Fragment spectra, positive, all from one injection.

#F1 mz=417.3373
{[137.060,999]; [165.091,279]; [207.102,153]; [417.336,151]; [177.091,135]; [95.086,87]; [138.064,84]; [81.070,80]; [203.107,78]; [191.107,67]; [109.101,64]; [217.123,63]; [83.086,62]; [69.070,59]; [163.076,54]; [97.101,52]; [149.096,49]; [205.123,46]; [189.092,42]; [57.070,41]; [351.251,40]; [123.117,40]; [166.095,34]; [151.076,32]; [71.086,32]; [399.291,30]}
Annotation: Ion formula C27H45O3+; adduct and structure open. (p = 0.99). Retention time: 5.9 min.
Peak formulas, by exact mass: 57.070 C4H9+; 69.070 C5H9+; 81.070 C6H9+; 83.086 C6H11+; 95.086 C7H11+; 97.101 C7H13+; 109.101 C8H13+; 137.060 C8H9O2+; 149.096 C10H13O+; 163.076 C10H11O2+; 165.091 C10H13O2+; 177.091 C11H13O2+; 189.092 C12H13O2+; 191.107 C12H15O2+; 203.107 C13H15O2+; 205.123 C13H17O2+; 207.102 C12H15O3+; 217.123 C14H17O2+; 417.336 precursor

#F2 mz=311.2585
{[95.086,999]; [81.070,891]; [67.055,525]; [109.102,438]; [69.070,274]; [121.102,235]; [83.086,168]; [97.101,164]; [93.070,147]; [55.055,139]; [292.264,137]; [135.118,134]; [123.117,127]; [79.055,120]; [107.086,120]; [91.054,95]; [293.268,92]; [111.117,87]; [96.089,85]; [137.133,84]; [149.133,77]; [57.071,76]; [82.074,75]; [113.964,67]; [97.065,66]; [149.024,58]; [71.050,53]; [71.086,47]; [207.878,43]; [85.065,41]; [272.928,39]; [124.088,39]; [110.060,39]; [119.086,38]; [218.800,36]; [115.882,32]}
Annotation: Ion formula C19H35O3+; adduct and structure open. Likely class: Fatty Acyls. (p = 1.00). Retention time: 5.9 min.
Peak formulas, by exact mass: 55.055 C4H7+; 57.071 C4H9+; 67.055 C5H7+; 69.070 C5H9+; 71.050 C4H7O+; 71.086 C5H11+; 79.055 C6H7+; 81.070 C6H9+; 83.086 C6H11+; 85.065 C5H9O+; 91.054 C7H7+; 93.070 C7H9+; 95.086 C7H11+; 97.065 C6H9O+; 97.101 C7H13+; 107.086 C8H11+; 109.102 C8H13+; 111.117 C8H15+; 121.102 C9H13+; 123.117 C9H15+; 135.118 C10H15+; 137.133 C10H17+; 149.133 C11H17+

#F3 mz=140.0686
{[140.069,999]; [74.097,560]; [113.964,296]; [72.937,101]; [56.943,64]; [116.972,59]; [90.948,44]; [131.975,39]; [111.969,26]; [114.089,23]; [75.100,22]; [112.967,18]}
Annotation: Unassigned. Retention time: 5.9 min.

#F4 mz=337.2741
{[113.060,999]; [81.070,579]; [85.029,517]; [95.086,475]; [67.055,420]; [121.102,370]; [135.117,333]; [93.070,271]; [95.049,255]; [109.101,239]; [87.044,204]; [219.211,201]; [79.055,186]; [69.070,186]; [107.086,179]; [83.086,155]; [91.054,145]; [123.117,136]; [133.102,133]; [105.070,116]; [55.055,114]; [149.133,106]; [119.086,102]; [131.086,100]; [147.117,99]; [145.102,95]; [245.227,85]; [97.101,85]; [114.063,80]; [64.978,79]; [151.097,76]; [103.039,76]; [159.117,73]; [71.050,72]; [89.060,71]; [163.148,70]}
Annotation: Ion formula C21H37O3+; adduct and structure open. (p = 0.99). Retention time: 6.0 min.
Peak formulas, by exact mass: 55.055 C4H7+; 67.055 C5H7+; 69.070 C5H9+; 71.050 C4H7O+; 79.055 C6H7+; 81.070 C6H9+; 83.086 C6H11+; 85.029 C4H5O2+; 87.044 C4H7O2+; 91.054 C7H7+; 93.070 C7H9+; 95.049 C6H7O+; 95.086 C7H11+; 97.101 C7H13+; 103.039 C4H7O3+; 105.070 C8H9+; 107.086 C8H11+; 109.101 C8H13+; 113.060 C6H9O2+; 119.086 C9H11+; 121.102 C9H13+; 123.117 C9H15+; 131.086 C10H11+; 133.102 C10H13+; 135.117 C10H15+; 145.102 C11H13+; 147.117 C11H15+; 149.133 C11H17+; 159.117 C12H15+; 163.148 C12H19+; 219.211 C16H27+; 245.227 C18H29+ loss of C3H8O3

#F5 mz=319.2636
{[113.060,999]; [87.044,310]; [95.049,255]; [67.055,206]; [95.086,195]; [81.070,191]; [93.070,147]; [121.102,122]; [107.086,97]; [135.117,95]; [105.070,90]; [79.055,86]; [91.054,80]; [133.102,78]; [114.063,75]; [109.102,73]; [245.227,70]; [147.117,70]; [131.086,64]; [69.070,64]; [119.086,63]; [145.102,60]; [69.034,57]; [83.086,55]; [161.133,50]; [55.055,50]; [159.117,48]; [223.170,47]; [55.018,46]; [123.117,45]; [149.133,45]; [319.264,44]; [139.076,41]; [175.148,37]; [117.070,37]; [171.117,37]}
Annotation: Ion formula C21H35O2+; adduct and structure open. (p = 1.00). Retention time: 6.0 min.
Peak formulas, by exact mass: 55.018 C3H3O+; 55.055 C4H7+; 67.055 C5H7+; 69.034 C4H5O+; 69.070 C5H9+; 79.055 C6H7+; 81.070 C6H9+; 83.086 C6H11+; 87.044 C4H7O2+; 91.054 C7H7+; 93.070 C7H9+; 95.049 C6H7O+; 95.086 C7H11+; 105.070 C8H9+; 107.086 C8H11+; 109.102 C8H13+; 113.060 C6H9O2+; 119.086 C9H11+; 121.102 C9H13+; 123.117 C9H15+; 131.086 C10H11+; 133.102 C10H13+; 135.117 C10H15+; 139.076 C8H11O2+; 145.102 C11H13+; 147.117 C11H15+; 149.133 C11H17+; 159.117 C12H15+; 161.133 C12H17+; 223.170 C14H23O2+ loss of C7H12; 245.227 C18H29+ loss of C3H6O2; 319.264 precursor

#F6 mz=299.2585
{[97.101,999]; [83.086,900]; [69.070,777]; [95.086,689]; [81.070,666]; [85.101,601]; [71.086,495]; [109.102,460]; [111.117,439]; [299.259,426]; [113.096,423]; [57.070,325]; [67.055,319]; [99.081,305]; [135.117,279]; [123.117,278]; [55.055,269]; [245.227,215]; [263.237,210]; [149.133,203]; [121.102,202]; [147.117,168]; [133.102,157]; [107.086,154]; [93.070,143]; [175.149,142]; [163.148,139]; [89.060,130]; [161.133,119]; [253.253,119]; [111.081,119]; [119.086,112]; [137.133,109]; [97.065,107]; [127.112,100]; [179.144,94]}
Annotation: Ion formula C18H35O3+; adduct and structure open. (p = 1.00). Retention time: 6.0 min.
Peak formulas, by exact mass: 55.055 C4H7+; 57.070 C4H9+; 67.055 C5H7+; 69.070 C5H9+; 71.086 C5H11+; 81.070 C6H9+; 83.086 C6H11+; 85.101 C6H13+; 93.070 C7H9+; 95.086 C7H11+; 97.065 C6H9O+; 97.101 C7H13+; 99.081 C6H11O+; 107.086 C8H11+; 109.102 C8H13+; 111.081 C7H11O+; 111.117 C8H15+; 113.096 C7H13O+; 119.086 C9H11+; 121.102 C9H13+; 123.117 C9H15+; 127.112 C8H15O+; 133.102 C10H13+; 135.117 C10H15+; 137.133 C10H17+; 147.117 C11H15+; 149.133 C11H17+; 161.133 C12H17+; 163.148 C12H19+; 245.227 C18H29+ loss of 3 H2O; 253.253 C17H33O+ loss of CH2O2; 263.237 C18H31O+ loss of 2 H2O; 299.259 precursor

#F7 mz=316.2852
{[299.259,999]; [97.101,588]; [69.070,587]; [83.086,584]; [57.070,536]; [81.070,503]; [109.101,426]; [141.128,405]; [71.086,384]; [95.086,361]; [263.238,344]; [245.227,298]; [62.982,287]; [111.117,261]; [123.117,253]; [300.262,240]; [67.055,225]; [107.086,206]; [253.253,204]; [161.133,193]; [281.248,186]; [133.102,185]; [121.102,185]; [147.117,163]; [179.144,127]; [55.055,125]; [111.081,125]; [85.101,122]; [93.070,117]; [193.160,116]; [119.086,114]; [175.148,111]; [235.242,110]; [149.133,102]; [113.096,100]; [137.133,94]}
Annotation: Ion formula C18H38NO3+; adduct and structure open. (p = 1.00). Retention time: 6.0 min.
Peak formulas, by exact mass: 55.055 C4H7+; 57.070 C4H9+; 67.055 C5H7+; 69.070 C5H9+; 71.086 C5H11+; 81.070 C6H9+; 83.086 C6H11+; 85.101 C6H13+; 93.070 C7H9+; 95.086 C7H11+; 97.101 C7H13+; 107.086 C8H11+; 109.101 C8H13+; 111.081 C7H11O+; 111.117 C8H15+; 113.096 C7H13O+; 119.086 C9H11+; 121.102 C9H13+; 123.117 C9H15+; 133.102 C10H13+; 137.133 C10H17+; 141.128 C9H17O+; 147.117 C11H15+; 149.133 C11H17+; 161.133 C12H17+; 235.242 C17H31+ loss of CH7NO3; 245.227 C18H29+ loss of H9NO3; 253.253 C17H33O+ loss of CH5NO2; 263.238 C18H31O+ loss of 2 H2O + NH3; 281.248 C18H33O2+ loss of H2O + NH3; 299.259 C18H35O3+ loss of NH3

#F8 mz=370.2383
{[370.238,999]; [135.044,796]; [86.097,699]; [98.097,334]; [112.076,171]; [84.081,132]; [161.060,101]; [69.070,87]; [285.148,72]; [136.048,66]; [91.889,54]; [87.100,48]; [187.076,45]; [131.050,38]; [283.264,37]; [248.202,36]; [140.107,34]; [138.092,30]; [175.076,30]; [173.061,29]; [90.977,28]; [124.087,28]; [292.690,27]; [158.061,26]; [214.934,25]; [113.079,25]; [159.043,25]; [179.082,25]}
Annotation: Level 3: related to the [M+H]+ ion of piperettine, O=C(CCCCC=Cc1ccc2c(c1)OCO2)N1CCCCC1, with +C4H6 (+54.0470 Da). That gives C23H31NO3 ([M+H]+). The link is tentative. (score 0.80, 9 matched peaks). Retention time: 6.0 min.
Peak formulas, by exact mass: 84.081 C5H10N+; 86.097 C5H12N+; 98.097 C6H12N+; 112.076 C6H10NO+; 135.044 C8H7O2+; 187.076 C12H11O2+; 248.202 C16H26NO+; 285.148 C18H21O3+ loss of C5H11N; 370.238 precursor

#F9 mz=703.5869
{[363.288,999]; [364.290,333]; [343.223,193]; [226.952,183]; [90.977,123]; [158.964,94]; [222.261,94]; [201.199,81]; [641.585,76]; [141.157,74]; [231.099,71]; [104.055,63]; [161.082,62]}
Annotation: Unassigned. Retention time: 6.1 min.

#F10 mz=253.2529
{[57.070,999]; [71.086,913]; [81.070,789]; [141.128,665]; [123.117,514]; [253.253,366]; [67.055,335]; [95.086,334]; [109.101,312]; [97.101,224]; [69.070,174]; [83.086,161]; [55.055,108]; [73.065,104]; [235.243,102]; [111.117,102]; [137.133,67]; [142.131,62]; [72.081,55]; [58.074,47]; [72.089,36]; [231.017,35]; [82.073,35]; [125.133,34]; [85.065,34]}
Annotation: Ion formula C17H33O+; adduct and structure open. (p = 1.00). Retention time: 6.1 min.
Peak formulas, by exact mass: 55.055 C4H7+; 57.070 C4H9+; 67.055 C5H7+; 69.070 C5H9+; 71.086 C5H11+; 73.065 C4H9O+; 81.070 C6H9+; 83.086 C6H11+; 95.086 C7H11+; 97.101 C7H13+; 109.101 C8H13+; 111.117 C8H15+; 123.117 C9H15+; 137.133 C10H17+; 141.128 C9H17O+; 235.243 C17H31+ loss of H2O; 253.253 precursor

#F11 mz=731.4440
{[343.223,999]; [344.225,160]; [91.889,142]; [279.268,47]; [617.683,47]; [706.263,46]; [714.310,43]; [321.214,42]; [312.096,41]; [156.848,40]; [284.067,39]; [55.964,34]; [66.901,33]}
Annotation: Unassigned. Retention time: 6.1 min.

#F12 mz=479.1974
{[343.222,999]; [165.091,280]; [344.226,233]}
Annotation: No annotation. Retention time: 6.1 min.

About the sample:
Organism: Homo sapiens
Instrument: Q Exactive
Extract: methanol-water (1:1)
Material form: aqueous
Material: feces
Treatment: vegan diet
Method: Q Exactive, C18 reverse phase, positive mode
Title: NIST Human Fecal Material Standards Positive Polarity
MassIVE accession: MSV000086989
